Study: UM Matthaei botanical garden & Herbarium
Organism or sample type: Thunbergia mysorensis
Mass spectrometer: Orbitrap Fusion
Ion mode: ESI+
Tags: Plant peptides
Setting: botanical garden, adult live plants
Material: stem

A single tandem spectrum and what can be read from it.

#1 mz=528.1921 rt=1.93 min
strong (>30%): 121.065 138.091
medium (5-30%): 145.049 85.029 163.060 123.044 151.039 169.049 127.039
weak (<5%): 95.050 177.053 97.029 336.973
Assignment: Ion formula probably C20H34NO15+. Another ion of the same compound would help confirm this. Confidence 0.77.
